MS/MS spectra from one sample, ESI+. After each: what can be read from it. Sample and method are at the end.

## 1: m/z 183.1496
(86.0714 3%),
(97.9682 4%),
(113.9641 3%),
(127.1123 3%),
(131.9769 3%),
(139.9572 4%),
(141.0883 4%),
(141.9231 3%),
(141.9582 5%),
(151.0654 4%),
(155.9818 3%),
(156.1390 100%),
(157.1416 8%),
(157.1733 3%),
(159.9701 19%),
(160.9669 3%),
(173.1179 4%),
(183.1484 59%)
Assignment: C10H19N2O+; most likely C10H18N2O as [M+H]+. No structure assigned. Estimated probability 0.93. Elutes at 3.4 min.
Assigned peaks: m/z 156.1390 C9H18NO+; m/z 183.1484 C10H19N2O+ (precursor)
Possible structures for C10H18N2O [M+H]+ (probability): 2-methyl-2-(oxolan-2-ylmethylamino)butanenitrile, CCC(C)(C#N)NCC1CCCO1: 0.04; 2-(oxolan-2-ylmethylamino)pentanenitrile, CCCC(C#N)NCC1CCCO1: 0.03; CN(CC1CCCO1)C(C)(C)C#N: 0.03; not listed: 0.90

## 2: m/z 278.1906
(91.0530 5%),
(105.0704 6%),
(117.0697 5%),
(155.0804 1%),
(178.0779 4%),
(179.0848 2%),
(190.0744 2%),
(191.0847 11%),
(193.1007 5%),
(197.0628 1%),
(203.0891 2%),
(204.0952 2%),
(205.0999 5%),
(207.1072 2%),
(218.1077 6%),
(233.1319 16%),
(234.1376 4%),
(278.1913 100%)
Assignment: Ion formula C20H24N+; adduct and structure open. Likely class: Dibenzocycloheptenes. Estimated probability 1.00. Elutes at 4.5 min.
Assigned peaks: m/z 91.0530 C7H7+; m/z 105.0704 C8H9+; m/z 117.0697 C9H9+; m/z 179.0848 C14H11+; m/z 191.0847 C15H11+; m/z 193.1007 C15H13+; m/z 205.0999 C16H13+; m/z 233.1319 C18H17+; m/z 278.1913 C20H24N+ (precursor)

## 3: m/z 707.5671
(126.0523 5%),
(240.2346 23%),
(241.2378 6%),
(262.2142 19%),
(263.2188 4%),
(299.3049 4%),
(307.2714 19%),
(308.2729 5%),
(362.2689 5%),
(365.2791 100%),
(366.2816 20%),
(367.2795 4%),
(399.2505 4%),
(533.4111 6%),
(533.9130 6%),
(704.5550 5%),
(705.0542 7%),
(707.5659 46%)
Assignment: Ion formula C38H76N4NaO6+; adduct and structure open. Likely class: Carboxylic acids and derivatives. Estimated probability 0.98. Elutes at 4.9 min.
Assigned peaks: m/z 126.0523 C4H9NNaO2+; m/z 399.2505 C20H35N2O6+

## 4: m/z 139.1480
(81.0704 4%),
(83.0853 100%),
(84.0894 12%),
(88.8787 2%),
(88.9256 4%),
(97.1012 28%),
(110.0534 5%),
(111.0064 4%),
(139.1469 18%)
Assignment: Ion formula C10H19+; adduct and structure open. Estimated probability 1.00. Elutes at 5.1 min.
Assigned peaks: m/z 81.0704 C6H9+; m/z 83.0853 C6H11+; m/z 97.1012 C7H13+; m/z 139.1469 C10H19+ (precursor)
Possible structures for C10H20O [M+H-H2O]+ (probability): 2,7-dimethyloct-6-en-2-ol, CC(C)=CCCCC(C)(C)O: 0.08; 1,2,4,4-tetramethylcyclohexan-1-ol, CC1CC(C)(C)CCC1(C)O: 0.05; Menthol(-), CC1CCC(C(C)C)C(O)C1: 0.04; not listed: 0.83

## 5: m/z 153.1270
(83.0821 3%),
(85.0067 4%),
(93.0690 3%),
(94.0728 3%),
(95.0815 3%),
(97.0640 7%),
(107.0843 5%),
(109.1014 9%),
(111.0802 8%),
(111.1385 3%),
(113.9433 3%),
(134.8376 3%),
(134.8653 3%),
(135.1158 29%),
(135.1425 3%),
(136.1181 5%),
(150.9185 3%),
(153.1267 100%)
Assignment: Ion formula C10H17O+; adduct and structure open. Estimated probability 1.00. Elutes at 5.2 min.
Assigned peaks: m/z 93.0690 C7H9+; m/z 97.0640 C6H9O+; m/z 107.0843 C8H11+; m/z 109.1014 C8H13+; m/z 111.0802 C7H11O+; m/z 135.1158 C10H15+; m/z 153.1267 C10H17O+ (precursor)
Possible structures (probability): Pulegone, CC(C)=C1CCC(C)CC1=O as [M+H]+: 0.20; dihydrocarvone, C=C(C)C1CCC(C)C(=O)C1 as [M+H]+: 0.09; gamma-Decalactone, CCCCCCC1CCC(=O)O1 as [M+H-H2O]+: 0.05; not listed: 0.66

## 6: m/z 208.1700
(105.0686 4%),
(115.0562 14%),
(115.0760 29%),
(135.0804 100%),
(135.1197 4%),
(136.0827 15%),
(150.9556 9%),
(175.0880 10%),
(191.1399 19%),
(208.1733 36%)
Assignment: Ion formula C13H22NO+; adduct and structure open. Estimated probability 0.94. Elutes at 5.6 min.
Assigned peaks: m/z 135.0804 C9H11O+

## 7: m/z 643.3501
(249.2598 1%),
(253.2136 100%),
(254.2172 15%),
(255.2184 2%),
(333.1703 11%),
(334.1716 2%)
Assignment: Ion formula C28H60NaO10S2+; adduct and structure open. Likely class: Organic sulfuric acids and derivatives. Estimated probability 0.96. Elutes at 5.7 min.
Assigned peaks: m/z 253.2136 C14H30NaO2+
Possible structures for C14H30O5S [2M+Na]+ (probability): C12-ae1s (tentative), CCCCCCCCCCCCOCCOS(=O)(=O)O: 0.30; not listed: 0.70

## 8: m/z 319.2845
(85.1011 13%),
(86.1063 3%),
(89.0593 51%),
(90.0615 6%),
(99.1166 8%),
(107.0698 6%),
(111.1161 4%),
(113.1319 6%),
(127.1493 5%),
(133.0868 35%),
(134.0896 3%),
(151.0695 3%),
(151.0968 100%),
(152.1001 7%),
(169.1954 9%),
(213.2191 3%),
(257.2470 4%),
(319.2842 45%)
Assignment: Ion formula C18H39O4+; adduct and structure open. Likely class: Organooxygen compounds. Estimated probability 0.99. Elutes at 5.8 min.
Assigned peaks: m/z 85.1011 C6H13+; m/z 99.1166 C7H15+; m/z 107.0698 C4H11O3+; m/z 113.1319 C8H17+; m/z 127.1493 C9H19+; m/z 151.0968 C6H15O4+; m/z 169.1954 C12H25+; m/z 257.2470 C16H33O2+; m/z 319.2842 C18H39O4+ (precursor)

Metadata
Species named by the depositors: Homo sapiens
MS platform: maXis
Material: personal beauty product
Method: UPLC-Q-TOF maXis positive mode
Dataset: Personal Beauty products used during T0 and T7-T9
